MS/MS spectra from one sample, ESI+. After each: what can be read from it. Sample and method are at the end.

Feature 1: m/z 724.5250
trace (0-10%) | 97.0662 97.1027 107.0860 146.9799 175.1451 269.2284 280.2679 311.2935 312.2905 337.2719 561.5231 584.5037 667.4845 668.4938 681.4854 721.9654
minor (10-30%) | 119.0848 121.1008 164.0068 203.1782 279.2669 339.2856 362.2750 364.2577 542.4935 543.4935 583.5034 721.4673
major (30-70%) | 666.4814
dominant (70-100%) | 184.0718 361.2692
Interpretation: Composition C41H75NO7P+; not identified further. Class: Glycerophospholipids. Eluted at 515 s.
Fragment ions: 107.0860: C8H11+; 119.0848: C9H11+; 121.1008: C9H13+; 184.0718: C9H12O4+•; 203.1782: C15H23+; 279.2669: C19H35O+; 311.2935: C20H39O2+; 312.2905: C19H38NO2+; 337.2719: C21H37O3+; 542.4935: C36H64NO2+; 561.5231: C37H69O3+; 584.5037: C38H66NO3+; 666.4814: C38H69NO6P+ (loss of C3H6O); 681.4854: C39H70O7P+ (loss of C2H5N)

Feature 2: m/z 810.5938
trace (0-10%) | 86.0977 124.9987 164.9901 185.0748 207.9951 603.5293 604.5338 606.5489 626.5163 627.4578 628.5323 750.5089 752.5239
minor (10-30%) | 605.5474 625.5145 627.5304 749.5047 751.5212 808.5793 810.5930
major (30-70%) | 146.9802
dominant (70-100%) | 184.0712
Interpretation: Composition C44H86NNaO8P+; not identified further. Class: Glycerophospholipids. Eluted at 537 s.
Fragment ions: 751.5212: C41H77NaO8P+ (loss of C3H9N); 810.5930: precursor

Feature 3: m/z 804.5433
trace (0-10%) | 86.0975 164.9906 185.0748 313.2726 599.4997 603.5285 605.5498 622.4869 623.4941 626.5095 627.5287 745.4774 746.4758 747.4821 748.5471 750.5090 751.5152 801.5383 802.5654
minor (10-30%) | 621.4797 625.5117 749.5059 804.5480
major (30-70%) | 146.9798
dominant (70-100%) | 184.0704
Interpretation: Composition C44H80NNaO8P+; not identified further. Class: Glycerophospholipids. Eluted at 546 s.
Fragment ions: 86.0975: C5H12N+; 745.4774: C41H71NaO8P+ (loss of C3H9N); 746.4758: C40H70NNaO8P+ (loss of C4H10); 749.5059: C41H75NaO8P+ (loss of C3H5N); 804.5480: precursor

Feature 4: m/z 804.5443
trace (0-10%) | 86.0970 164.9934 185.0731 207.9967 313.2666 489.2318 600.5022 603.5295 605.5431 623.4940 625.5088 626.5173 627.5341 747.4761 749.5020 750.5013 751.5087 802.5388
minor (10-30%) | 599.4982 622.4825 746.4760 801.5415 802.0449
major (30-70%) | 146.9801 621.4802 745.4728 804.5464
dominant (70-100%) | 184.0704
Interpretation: Composition C44H80NNaO8P+; not identified further. Class: Glycerophospholipids. Eluted at 550 s.
Fragment ions: 86.0970: C5H12N+; 745.4728: C41H71NaO8P+ (loss of C3H9N); 804.5464: precursor

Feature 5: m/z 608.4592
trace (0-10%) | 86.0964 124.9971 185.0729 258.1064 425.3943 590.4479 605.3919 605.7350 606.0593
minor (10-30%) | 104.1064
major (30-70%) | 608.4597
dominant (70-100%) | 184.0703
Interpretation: Lipid LPC 24:0 (C32H66NO7P, [M+H]+), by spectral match. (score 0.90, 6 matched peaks). Eluted at 555 s.
Fragment ions: 104.1064: C5H14NO+; 608.4597: precursor

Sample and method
Organism or sample type: Mus musculus
Acquired on: impact
Preparation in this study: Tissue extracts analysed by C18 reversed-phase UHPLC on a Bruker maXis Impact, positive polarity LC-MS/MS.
Material: cervix
Treatment: GBS colonization
Method: C18 RP-UHPLC positive maXis Impact
